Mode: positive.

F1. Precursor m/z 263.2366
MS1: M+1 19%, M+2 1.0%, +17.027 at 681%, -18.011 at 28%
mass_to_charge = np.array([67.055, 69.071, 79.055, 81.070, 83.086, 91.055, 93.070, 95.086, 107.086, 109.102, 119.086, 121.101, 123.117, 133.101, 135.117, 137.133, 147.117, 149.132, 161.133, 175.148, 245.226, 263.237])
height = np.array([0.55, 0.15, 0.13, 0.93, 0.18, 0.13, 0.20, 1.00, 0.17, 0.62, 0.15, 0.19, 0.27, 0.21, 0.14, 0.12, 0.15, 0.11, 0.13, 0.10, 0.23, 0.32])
annotation = ["C5H7+", "C5H9+", "C6H7+", "C6H9+", "C6H11+", "C7H7+", "C7H9+", "C7H11+", "C8H11+", "C8H13+", "C9H11+", "C9H13+", "C9H15+", "C10H13+", "C10H15+", "C10H17+", "C11H15+", "C11H17+", "C12H17+", "C13H19+", "C18H29+", "C18H31O+ precursor"]
Call: Composition C18H31O+; not identified further. Eluted at 106 s. CE 35.

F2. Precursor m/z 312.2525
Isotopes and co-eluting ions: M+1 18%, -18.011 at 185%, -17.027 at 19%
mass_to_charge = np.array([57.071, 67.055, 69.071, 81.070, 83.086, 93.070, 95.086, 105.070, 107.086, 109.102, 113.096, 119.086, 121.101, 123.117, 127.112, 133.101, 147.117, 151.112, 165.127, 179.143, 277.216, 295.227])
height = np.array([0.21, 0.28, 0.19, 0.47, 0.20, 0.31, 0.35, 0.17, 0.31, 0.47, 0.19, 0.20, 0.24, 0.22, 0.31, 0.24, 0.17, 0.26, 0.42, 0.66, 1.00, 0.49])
annotation = ["C4H9+", "C5H7+", "C5H9+", "C6H9+", "C6H11+", "C7H9+", "C7H11+", "C8H9+", "C8H11+", "C8H13+", "C7H13O+", "C9H11+", "C9H13+", "C9H15+", "C8H15O+", "C10H13+", "C11H15+", "C10H15O+", "C11H17O+", "C12H19O+", "C18H29O2+", "C18H31O3+"]
Call: Composition C18H34NO3+; not identified further. Eluted at 111 s. CE 35.

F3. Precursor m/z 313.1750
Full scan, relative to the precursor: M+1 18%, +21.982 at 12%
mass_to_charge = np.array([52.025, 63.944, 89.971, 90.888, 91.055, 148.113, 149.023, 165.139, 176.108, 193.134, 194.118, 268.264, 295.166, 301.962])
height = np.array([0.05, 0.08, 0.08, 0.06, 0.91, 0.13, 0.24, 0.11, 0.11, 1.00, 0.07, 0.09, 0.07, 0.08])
annotation = ["", "", "", "", "C7H7+", "C10H14N+", "C8H5O3+", "C10H17N2+", "C11H14NO+", "C11H17N2O+", "C11H16NO2+", "", "C15H23N2O4+", ""]
Call: Level 4: C15H24N2O5 | [M+H]+. Eluted at 48 s. CE 35.

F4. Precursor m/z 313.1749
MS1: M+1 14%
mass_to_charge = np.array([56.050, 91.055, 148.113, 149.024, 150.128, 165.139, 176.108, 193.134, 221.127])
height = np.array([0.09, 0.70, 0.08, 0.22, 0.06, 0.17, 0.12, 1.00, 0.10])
annotation = ["C3H6N+", "C7H7+", "C10H14N+", "C8H5O3+", "C10H16N+", "C10H17N2+", "C11H14NO+", "C11H17N2O+", ""]
Call: Level 4: C15H24N2O5 | [M+H]+. Eluted at 71 s. CE 35.

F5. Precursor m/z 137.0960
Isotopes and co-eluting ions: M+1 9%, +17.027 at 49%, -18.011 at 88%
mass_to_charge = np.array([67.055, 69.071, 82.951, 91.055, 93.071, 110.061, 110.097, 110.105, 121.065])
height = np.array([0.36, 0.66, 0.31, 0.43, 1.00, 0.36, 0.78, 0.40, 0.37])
annotation = ["C5H7+", "C5H9+", "", "C7H7+", "C7H9+", "", "", "", "C8H9O+"]
Call: Composition C9H13O+; not identified further. Eluted at 124 s. CE 35.

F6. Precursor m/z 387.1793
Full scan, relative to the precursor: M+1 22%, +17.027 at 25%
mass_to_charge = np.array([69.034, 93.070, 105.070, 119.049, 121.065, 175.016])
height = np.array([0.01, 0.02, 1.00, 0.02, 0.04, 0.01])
annotation = ["", "", "C8H9+", "", "", ""]
Call: Composition C22H27O6+; not identified further. Eluted at 111 s. CE 35.

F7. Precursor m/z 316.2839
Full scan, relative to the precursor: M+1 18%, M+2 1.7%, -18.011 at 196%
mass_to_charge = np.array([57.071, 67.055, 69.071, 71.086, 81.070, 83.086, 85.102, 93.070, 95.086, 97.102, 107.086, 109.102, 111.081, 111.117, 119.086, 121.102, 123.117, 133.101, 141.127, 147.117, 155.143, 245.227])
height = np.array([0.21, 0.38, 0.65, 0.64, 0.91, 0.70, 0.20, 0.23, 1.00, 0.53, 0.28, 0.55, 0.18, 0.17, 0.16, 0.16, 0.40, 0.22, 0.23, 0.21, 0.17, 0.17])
annotation = ["C4H9+", "C5H7+", "C5H9+", "C5H11+", "C6H9+", "C6H11+", "C6H13+", "C7H9+", "C7H11+", "C7H13+", "C8H11+", "C8H13+", "C7H11O+", "C8H15+", "C9H11+", "C9H13+", "C9H15+", "C10H13+", "C9H17O+", "C11H15+", "C10H19O+", "C18H29+"]
Call: C18H38NO3+; most likely C18H34O3 as [M+NH4]+. No structure assigned. Eluted at 114 s. CE 35.
Candidates for C18H34O3 [M+NH4]+, with the chance of each: 30% FA 18:1+1O, CCCCCCCCC1OC1CCCCCCCC(=O)O; 9% 10-Oxooctadecanoic acid, CCCCCCCCC(=O)CCCCCCCCC(=O)O; 61% something else

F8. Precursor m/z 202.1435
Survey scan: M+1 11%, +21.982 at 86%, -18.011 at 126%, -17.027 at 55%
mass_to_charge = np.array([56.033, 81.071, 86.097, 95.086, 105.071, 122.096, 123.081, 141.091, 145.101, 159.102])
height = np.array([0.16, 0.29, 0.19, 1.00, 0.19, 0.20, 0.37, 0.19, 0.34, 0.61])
annotation = ["", "C6H9+", "C5H12N+", "C7H11+", "C8H9+", "C8H12N+", "C8H11O+", "C8H13O2+", "", "C8H15O3+"]
Call: Composition C10H20NO3+; not identified further. Eluted at 120 s. CE 35.

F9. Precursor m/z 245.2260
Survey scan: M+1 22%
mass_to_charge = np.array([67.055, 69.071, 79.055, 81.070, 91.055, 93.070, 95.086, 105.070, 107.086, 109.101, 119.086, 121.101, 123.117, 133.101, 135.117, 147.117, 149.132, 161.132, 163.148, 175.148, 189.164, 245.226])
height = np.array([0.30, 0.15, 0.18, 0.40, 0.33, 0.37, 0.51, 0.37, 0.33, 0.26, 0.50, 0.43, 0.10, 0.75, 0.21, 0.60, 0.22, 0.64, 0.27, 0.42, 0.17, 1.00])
annotation = ["C5H7+", "C5H9+", "C6H7+", "C6H9+", "C7H7+", "C7H9+", "C7H11+", "C8H9+", "C8H11+", "C8H13+", "C9H11+", "C9H13+", "C9H15+", "C10H13+", "C10H15+", "C11H15+", "C11H17+", "C12H17+", "C12H19+", "C13H19+", "C14H21+", "C18H29+ precursor"]
Call: Composition C18H29+; not identified further. Eluted at 109 s. CE 35.

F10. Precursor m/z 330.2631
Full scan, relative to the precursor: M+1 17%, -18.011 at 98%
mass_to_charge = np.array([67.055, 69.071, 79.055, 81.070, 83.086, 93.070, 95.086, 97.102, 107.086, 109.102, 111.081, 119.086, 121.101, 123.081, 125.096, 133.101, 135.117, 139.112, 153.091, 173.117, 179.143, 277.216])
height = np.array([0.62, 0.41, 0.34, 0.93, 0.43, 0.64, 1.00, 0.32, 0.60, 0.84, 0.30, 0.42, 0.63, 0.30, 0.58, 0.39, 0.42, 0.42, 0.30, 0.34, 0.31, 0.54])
annotation = ["C5H7+", "C5H9+", "C6H7+", "C6H9+", "C6H11+", "C7H9+", "C7H11+", "C7H13+", "C8H11+", "C8H13+", "C7H11O+", "C9H11+", "C9H13+", "C8H11O+", "C8H13O+", "C10H13+", "C10H15+", "C9H15O+", "C9H13O2+", "C9H17O3+", "C12H19O+", "C18H29O2+"]
Call: C18H36NO4+; most likely C18H32O4 as [M+NH4]+. No structure assigned. Eluted at 114 s. CE 35.

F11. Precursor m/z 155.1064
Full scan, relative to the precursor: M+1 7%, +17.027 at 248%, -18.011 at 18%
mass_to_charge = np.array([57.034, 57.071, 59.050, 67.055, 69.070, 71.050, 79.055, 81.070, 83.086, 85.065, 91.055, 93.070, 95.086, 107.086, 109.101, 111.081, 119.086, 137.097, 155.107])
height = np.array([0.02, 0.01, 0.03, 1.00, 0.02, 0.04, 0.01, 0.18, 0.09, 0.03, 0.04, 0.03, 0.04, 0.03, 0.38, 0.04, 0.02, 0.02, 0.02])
annotation = ["", "", "", "C5H7+", "", "", "", "C6H9+", "C6H11+", "", "C7H7+", "", "C7H11+", "", "C8H13+", "C7H11O+", "", "", "C9H15O2+ precursor"]
Call: C9H15O2+; most likely C9H14O2 as [M+H]+. No structure assigned. Eluted at 109 s. CE 35.

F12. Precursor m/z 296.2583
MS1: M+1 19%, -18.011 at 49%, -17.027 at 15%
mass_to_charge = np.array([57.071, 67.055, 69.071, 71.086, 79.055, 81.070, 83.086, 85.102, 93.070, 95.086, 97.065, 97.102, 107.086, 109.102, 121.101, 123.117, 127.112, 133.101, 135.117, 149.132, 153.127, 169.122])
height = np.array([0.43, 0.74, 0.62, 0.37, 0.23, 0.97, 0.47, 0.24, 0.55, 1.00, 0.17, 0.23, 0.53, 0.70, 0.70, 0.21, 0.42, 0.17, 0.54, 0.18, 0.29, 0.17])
annotation = ["C4H9+", "C5H7+", "C5H9+", "C5H11+", "C6H7+", "C6H9+", "C6H11+", "C6H13+", "C7H9+", "C7H11+", "C6H9O+", "C7H13+", "C8H11+", "C8H13+", "C9H13+", "C9H15+", "C8H15O+", "C10H13+", "C10H15+", "C11H17+", "C10H17O+", "C10H17O2+"]
Call: Composition C18H34NO2+; not identified further. Eluted at 100 s. CE 35.

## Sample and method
Organism: Mus musculus
MS platform: Thermo Q Exactive Orbitrap
Study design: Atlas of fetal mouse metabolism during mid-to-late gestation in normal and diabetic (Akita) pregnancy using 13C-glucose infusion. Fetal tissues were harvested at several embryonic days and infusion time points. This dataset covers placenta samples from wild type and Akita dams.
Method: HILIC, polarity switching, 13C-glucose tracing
Material: placenta
Genotype: wild type
Sample: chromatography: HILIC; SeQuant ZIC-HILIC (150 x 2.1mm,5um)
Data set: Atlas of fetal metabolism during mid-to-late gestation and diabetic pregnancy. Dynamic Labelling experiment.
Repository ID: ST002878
